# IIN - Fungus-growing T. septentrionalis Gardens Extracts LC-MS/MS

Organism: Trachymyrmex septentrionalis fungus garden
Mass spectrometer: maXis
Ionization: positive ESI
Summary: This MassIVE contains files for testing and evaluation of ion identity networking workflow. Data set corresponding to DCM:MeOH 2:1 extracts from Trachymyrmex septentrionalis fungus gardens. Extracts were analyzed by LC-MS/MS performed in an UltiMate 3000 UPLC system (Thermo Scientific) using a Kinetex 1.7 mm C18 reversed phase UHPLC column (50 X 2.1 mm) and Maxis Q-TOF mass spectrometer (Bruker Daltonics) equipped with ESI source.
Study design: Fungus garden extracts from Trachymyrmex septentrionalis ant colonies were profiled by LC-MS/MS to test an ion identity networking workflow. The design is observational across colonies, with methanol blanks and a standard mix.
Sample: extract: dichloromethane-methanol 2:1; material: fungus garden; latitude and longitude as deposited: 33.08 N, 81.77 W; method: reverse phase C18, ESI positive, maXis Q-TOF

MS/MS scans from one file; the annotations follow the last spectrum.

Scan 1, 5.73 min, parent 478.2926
95.084:16%; 111.119:12%; 133.101:13% (C10H13+); 137.089:16%; 137.134:15%; 147.115:18%; 161.128:11%; 337.271:100% (C21H37O3+ (loss of C2H8NO4P)); 338.284:26% (C17H41NO3P+ (loss of C6H4O4)); 339.304:12%
Scan 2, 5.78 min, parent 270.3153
134.081:6%; 144.128:6%; 158.189:33% (C10H24N+ (loss of C8H16)); 159.193:9%; 199.146:4%; 233.072:6%; 234.911:2%; 270.314:100% (C18H40N+ precursor)
Scan 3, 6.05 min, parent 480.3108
95.085:13% (C7H11+); 123.118:11% (C9H15+); 134.093:15%; 152.093:12%; 185.075:11%; 308.285:12%; 338.188:17%; 339.287:100% (C21H39O3+ (loss of C2H8NO4P)); 340.288:11%; 345.204:12% (C14H34O7P+ (loss of C9H13N))
Scan 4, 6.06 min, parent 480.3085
109.138:13%; 135.116:29% (C10H15+); 139.111:12% (C9H15O+); 150.151:12%; 167.997:11%; 308.307:11%; 314.988:11%; 339.289:100% (C21H39O3+ (loss of C2H8NO4P)); 340.302:14%; 460.962:12%
Scan 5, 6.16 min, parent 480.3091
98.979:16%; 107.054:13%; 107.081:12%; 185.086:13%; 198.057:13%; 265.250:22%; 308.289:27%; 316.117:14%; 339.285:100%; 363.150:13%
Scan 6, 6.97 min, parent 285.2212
109.102:27% (C8H13+ (loss of C12H16O)); 117.070:62% (C9H9+ (loss of C11H20O)); 131.083:55%; 133.100:22% (C10H13+ (loss of C10H16O)); 145.101:65% (C11H13+ (loss of C9H16O)); 159.116:40% (C12H15+ (loss of C8H14O)); 173.132:29% (C13H17+ (loss of C7H12O)); 175.110:100% (C12H15O+ (loss of C8H14)); 183.115:35%; 187.147:32% (C14H19+ (loss of C6H10O))
Scan 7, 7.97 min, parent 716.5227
119.084:6% (C9H11+); 137.130:5%; 239.238:9% (C16H31O+); 263.234:10%; 306.274:5%; 337.274:8% (C21H37O3+); 575.505:100% (C37H67O4+ (loss of C2H8NO4P)); 576.502:38%; 577.515:8%; 579.558:4%
Scan 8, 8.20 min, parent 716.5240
95.085:6% (C7H11+); 109.102:9% (C8H13+); 123.116:11% (C9H15+); 137.133:6% (C10H17+); 239.241:10%; 263.238:9% (C18H31O+); 306.274:10%; 575.505:100% (C37H67O4+ (loss of C2H8NO4P)); 576.516:48%; 577.500:13%
Scan 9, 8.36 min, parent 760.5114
184.074:100% (C5H15NO4P+); 185.074:6%; 575.499:30%; 576.503:12%
Scan 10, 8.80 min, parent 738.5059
135.115:6%; 149.134:4% (C11H17+); 261.220:4% (C18H29O+); 263.240:9%; 304.261:4%; 306.279:7% (C20H36NO+); 597.488:100% (C39H65O4+ (loss of C2H8NO4P)); 598.488:38%; 599.498:10%; 601.524:4%
Scan 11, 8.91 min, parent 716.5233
236.171:11%; 239.237:13% (C16H31O+); 264.264:41%; 283.280:11%; 399.261:11%; 400.267:12%; 520.507:11% (C34H66NO2+ (loss of C5H9O6P)); 575.502:100% (C37H67O4+ (loss of C2H8NO4P)); 576.506:31%; 599.503:9%
Scan 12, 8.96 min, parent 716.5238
109.098:14%; 110.111:11%; 239.231:14%; 256.062:11%; 264.264:14%; 282.282:14%; 399.274:25%; 575.499:100% (C37H67O4+ (loss of C2H8NO4P)); 576.505:54%; 577.507:12%
Scan 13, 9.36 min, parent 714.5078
135.085:8%; 161.124:9%; 237.219:11%; 239.093:20% (C12H15O5+); 263.233:13%; 306.287:9%; 573.489:100% (C37H65O4+ (loss of C2H8NO4P)); 574.494:28%; 575.498:35%; 693.465:8%
Scan 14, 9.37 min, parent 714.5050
109.093:10%; 149.138:12%; 219.214:15%; 239.234:11%; 263.236:10% (C18H31O+); 306.277:11% (C20H36NO+); 337.273:10% (C21H37O3+); 573.484:100% (C37H65O4+ (loss of C2H8NO4P)); 574.483:29% (C36H64NO4+ (loss of C3H9O4P)); 575.497:18%
Scan 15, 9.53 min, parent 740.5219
123.117:8% (C9H15+); 245.225:6% (C18H29+); 263.232:14%; 306.281:6% (C20H36NO+); 337.275:9% (C21H37O3+); 391.274:5%; 575.418:7%; 599.500:100% (C39H67O4+ (loss of C2H8NO4P)); 600.501:31%; 601.514:13%
Scan 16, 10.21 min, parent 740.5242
119.087:15% (C9H11+); 125.096:15% (C8H13O+); 163.149:22% (C12H19+); 306.278:16% (C20H36NO+); 558.937:12%; 599.454:20%; 599.503:100% (C39H67O4+ (loss of C2H8NO4P)); 600.506:65%; 601.496:21% (C35H70O5P+ (loss of C6H5NO3)); 737.512:15%
Scan 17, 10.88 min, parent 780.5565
184.073:100% (C5H15NO4P+); 301.206:17%; 319.147:14%; 413.206:14% (C21H34O6P+); 461.197:16%; 481.241:15%; 547.299:12%; 621.146:12%; 672.432:13%; 684.570:15%
Scan 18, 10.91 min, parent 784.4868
167.980:17%; 184.072:100% (C5H15NO4P+); 185.076:19%; 439.217:34%; 504.251:20% (C27H39NO6P+); 510.179:15%; 524.971:17%; 575.508:17%; 711.539:16%; 784.495:37% (C45H71NO8P+ precursor)

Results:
1 (478.2926): lysophosphatidylethanolamine; LPE 18:2; C23H44NO7P; [M+H]+.
2 (270.3153): Ion formula C18H40N+; adduct and structure open. Likely class: Organonitrogen compounds.
3 (480.3108): Level 3: LPE 18:1 | C23H46NO7P | [M+H]+. Double-bond position and branching are not determined.
4 (480.3085): Level 3: LPE 18:1 | C23H46NO7P | [M+H]+.
5 (480.3091): [M+H]+ of LPE 18:1, C23H46NO7P (rule-based lipid annotation). Double-bond position and branching are not determined.
6 (285.2212): Ion formula C20H29O+; adduct and structure open. Likely class: Prenol lipids.
7 (716.5227): [M+H]+ of PE 34:2, C39H74NO8P (rule-based lipid annotation). Sum composition; the individual chains are not resolved.
8 (716.5240): [M+H]+ of PE 34:2, C39H74NO8P (rule-based lipid annotation).
9 (760.5114): Ion C40H75NO10P+, likely [M+H]+ of C40H74NO10P; structure open. Likely class: Glycerophospholipids.
10 (738.5059): Fragments are those of a phosphatidylethanolamine. Mass fits PE 36:5, C41H72NO8P, as [M+H]+.
11 (716.5233): phosphatidylethanolamine; PE 34:2; C39H74NO8P; [M+H]+. Only the total of carbons and double bonds is known.
12 (716.5238): phosphatidylethanolamine; PE 34:2; C39H74NO8P; [M+H]+.
13 (714.5078): [M+H]+ of PE 34:3, C39H72NO8P (rule-based lipid annotation).
14 (714.5050): PE 34:3, C39H72NO8P, [M+H]+; phosphatidylethanolamine by its class-specific fragments.
15 (740.5219): PE 36:4, C41H74NO8P, [M+H]+; phosphatidylethanolamine by its class-specific fragments. Sum composition; the individual chains are not resolved.
16 (740.5242): [M+H]+ of PE 36:4, C41H74NO8P (rule-based lipid annotation).
17 (780.5565): PC 36:5, C44H78NO8P, [M+H]+; phosphatidylcholine by its class-specific fragments.
18 (784.4868): Formula only (level 4): ion C45H71NO8P+; adduct uncertain.
